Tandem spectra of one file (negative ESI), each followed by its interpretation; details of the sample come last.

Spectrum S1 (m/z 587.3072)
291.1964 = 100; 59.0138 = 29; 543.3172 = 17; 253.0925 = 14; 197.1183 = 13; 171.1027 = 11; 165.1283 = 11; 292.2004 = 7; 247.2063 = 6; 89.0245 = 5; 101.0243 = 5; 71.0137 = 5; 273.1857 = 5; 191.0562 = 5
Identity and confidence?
Composition C29H47O12-; not identified further. (p = 0.95). CE 27.5.
Peaks:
  59.0138 = C2H3O2-
  71.0137 = C3H3O2-
  89.0245 = C3H5O3-
  101.0243 = C4H5O3-
  165.1283 = C11H17O-
  171.1027 = C9H15O3-
  191.0562 = C7H11O6-
  197.1183 = C11H17O3-
  247.2063 = C17H27O-
  253.0925 = C9H17O8-
  273.1857 = C18H25O2-
  291.1964 = C18H27O3-
  543.3172 = C28H47O10- loss of CO2

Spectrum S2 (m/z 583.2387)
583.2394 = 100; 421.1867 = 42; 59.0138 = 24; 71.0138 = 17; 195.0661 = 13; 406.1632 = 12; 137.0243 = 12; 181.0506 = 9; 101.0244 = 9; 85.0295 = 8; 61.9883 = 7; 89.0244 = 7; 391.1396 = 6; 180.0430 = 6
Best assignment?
Composition C28H39O13-; not identified further. Class: Lignan glycosides. (p = 1.00). CE 27.5.
Peaks:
  59.0138 = C2H3O2-
  71.0138 = C3H3O2-
  85.0295 = C4H5O2-
  89.0244 = C3H5O3-
  101.0244 = C4H5O3-
  137.0243 = C7H5O3-
  180.0430 = C9H8O4-•
  181.0506 = C9H9O4-
  195.0661 = C10H11O4-
  391.1396 = C20H23O8-
  406.1632 = C21H26O8-•
  421.1867 = C22H29O8-
  583.2394 = precursor

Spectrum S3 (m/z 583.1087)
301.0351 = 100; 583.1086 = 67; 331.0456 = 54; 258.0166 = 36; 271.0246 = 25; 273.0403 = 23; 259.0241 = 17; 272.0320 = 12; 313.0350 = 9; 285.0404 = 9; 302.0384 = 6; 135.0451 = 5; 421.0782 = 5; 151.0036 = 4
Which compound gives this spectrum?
Ion C28H23O14-, likely [M-H]- of C28H24O14; structure open. Class: Benzopyrans. (p = 1.00). CE 27.5.
Peaks:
  135.0451 = C8H7O2-
  273.0403 = C14H9O6-
  285.0404 = C15H9O6-
  301.0351 = C15H9O7-
  313.0350 = C16H9O7-
  331.0456 = C16H11O8-
  421.0782 = C19H17O11-
  583.1086 = precursor
Possible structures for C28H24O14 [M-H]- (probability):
  O=C(C=Cc1ccc(O)c(O)c1)OCC1OC(c2c(O)cc3oc4cc(O)c(O)cc4c(=O)c3c2O)C(O)C(O)C1O (in silico) 0.19
  O=C(C=Cc1ccc(O)c(O)c1)OC1C(O)C(CO)OC(c2c(O)cc3oc4cc(O)c(O)cc4c(=O)c3c2O)C1O 0.09
  none of these 0.72

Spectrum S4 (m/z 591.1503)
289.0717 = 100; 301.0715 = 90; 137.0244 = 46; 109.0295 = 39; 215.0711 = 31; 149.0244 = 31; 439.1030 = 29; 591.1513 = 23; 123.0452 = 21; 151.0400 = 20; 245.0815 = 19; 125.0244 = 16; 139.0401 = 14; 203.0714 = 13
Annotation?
Composition C31H27O12-; not identified further. (p = 1.00). CE 27.5.
Peaks:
  109.0295 = C6H5O2-
  123.0452 = C7H7O2-
  125.0244 = C6H5O3-
  137.0244 = C7H5O3-
  139.0401 = C7H7O3-
  149.0244 = C8H5O3-
  151.0400 = C8H7O3-
  203.0714 = C12H11O3-
  215.0711 = C13H11O3-
  245.0815 = C14H13O4-
  289.0717 = C15H13O6-
  301.0715 = C16H13O6-
  439.1030 = C23H19O9-
  591.1513 = precursor

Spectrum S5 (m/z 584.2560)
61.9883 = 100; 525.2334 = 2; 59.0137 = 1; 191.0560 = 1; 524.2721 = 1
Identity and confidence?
Level 4: C24H42NO15-. CE 27.5.

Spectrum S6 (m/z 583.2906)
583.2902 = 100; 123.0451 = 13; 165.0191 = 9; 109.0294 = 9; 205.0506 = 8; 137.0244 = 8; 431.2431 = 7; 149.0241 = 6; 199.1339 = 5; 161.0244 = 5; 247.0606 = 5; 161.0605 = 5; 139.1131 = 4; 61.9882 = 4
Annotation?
Composition C33H43O9-; not identified further. (p = 0.92). CE 27.5.
Peaks:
  109.0294 = C6H5O2-
  123.0451 = C7H7O2-
  137.0244 = C7H5O3-
  139.1131 = C9H15O-
  149.0241 = C8H5O3-
  161.0244 = C9H5O3-
  161.0605 = C10H9O2-
  165.0191 = C8H5O4-
  199.1339 = C11H19O3-
  205.0506 = C11H9O4-
  583.2902 = precursor

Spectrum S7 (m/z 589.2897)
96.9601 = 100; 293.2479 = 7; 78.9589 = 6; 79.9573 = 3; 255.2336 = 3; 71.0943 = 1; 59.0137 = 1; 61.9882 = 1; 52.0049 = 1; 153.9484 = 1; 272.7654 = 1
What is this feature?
Unknown. CE 27.5.

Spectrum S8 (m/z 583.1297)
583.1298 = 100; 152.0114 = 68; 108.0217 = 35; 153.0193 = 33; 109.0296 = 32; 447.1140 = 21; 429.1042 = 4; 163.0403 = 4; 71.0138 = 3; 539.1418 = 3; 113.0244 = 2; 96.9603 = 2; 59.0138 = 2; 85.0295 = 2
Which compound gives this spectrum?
Ion C25H27O16-, likely [M-H]- of C25H28O16; structure open. (p = 0.85). CE 27.5.
Peaks:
  71.0138 = C3H3O2-
  108.0217 = C6H4O2-•
  109.0296 = C6H5O2-
  152.0114 = C7H4O4-•
  153.0193 = C7H5O4-
  163.0403 = C9H7O3-
  429.1042 = C18H21O12-
  447.1140 = C18H23O13-
  539.1418 = C24H27O14- loss of CO2
  583.1298 = precursor

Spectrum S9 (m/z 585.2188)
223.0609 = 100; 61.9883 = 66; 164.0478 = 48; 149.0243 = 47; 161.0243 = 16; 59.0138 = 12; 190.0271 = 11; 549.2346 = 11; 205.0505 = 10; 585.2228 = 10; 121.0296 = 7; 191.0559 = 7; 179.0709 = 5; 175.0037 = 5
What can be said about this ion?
Composition C27H37O14-; not identified further. (p = 0.99). CE 27.5.
Peaks:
  59.0138 = C2H3O2-
  121.0296 = C7H5O2-
  149.0243 = C8H5O3-
  161.0243 = C9H5O3-
  164.0478 = C9H8O3-•
  179.0709 = C10H11O3-
  190.0271 = C10H6O4-•
  191.0559 = C7H11O6-
  205.0505 = C11H9O4-
  223.0609 = C11H11O5-
  585.2228 = precursor

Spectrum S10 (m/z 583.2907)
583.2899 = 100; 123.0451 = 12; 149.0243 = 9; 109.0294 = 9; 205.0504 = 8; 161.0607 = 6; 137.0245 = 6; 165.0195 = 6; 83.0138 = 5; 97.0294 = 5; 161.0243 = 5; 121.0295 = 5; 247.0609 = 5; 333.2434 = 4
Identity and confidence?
Ion C33H43O9-, likely [M-H]- of C33H44O9; structure open. (p = 0.86). CE 27.5.
Peaks:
  83.0138 = C4H3O2-
  97.0294 = C5H5O2-
  109.0294 = C6H5O2-
  121.0295 = C7H5O2-
  123.0451 = C7H7O2-
  137.0245 = C7H5O3-
  149.0243 = C8H5O3-
  161.0243 = C9H5O3-
  161.0607 = C10H9O2-
  165.0195 = C8H5O4-
  205.0504 = C11H9O4-
  247.0609 = C13H11O5-
  333.2434 = C21H33O3-
  583.2899 = precursor

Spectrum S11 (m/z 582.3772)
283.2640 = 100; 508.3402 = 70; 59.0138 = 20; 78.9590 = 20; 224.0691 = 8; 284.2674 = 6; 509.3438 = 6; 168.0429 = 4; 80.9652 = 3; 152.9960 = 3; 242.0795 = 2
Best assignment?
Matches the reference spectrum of LPC 18:0: C26H54NO7P, ion [M+CH3COO]-. CE 27.5.
Peaks:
  78.9590 = O3P-
  152.9960 = C3H6O5P-
  168.0429 = C4H11NO4P-
  224.0691 = C7H15NO5P-
  242.0795 = C7H17NO6P-
  283.2640 = C18H35O2-
  508.3402 = C25H51NO7P- loss of C3H6O2

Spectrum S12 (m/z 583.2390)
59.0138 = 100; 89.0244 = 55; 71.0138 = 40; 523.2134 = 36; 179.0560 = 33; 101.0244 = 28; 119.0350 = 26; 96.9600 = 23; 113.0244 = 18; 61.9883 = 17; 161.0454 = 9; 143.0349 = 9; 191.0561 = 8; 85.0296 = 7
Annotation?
Composition C28H39O13-; not identified further. (p = 0.94). CE 27.5.
Peaks:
  59.0138 = C2H3O2-
  71.0138 = C3H3O2-
  85.0296 = C4H5O2-
  89.0244 = C3H5O3-
  101.0244 = C4H5O3-
  113.0244 = C5H5O3-
  119.0350 = C4H7O4-
  143.0349 = C6H7O4-
  161.0454 = C6H9O5-
  179.0560 = C6H11O6-
  191.0561 = C7H11O6-

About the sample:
Species named by the depositors: Coffea arabica
Acquired on: Q Exactive
Project: Reference metabolome of Coffea arabica, several tissues, redundant spectra removed
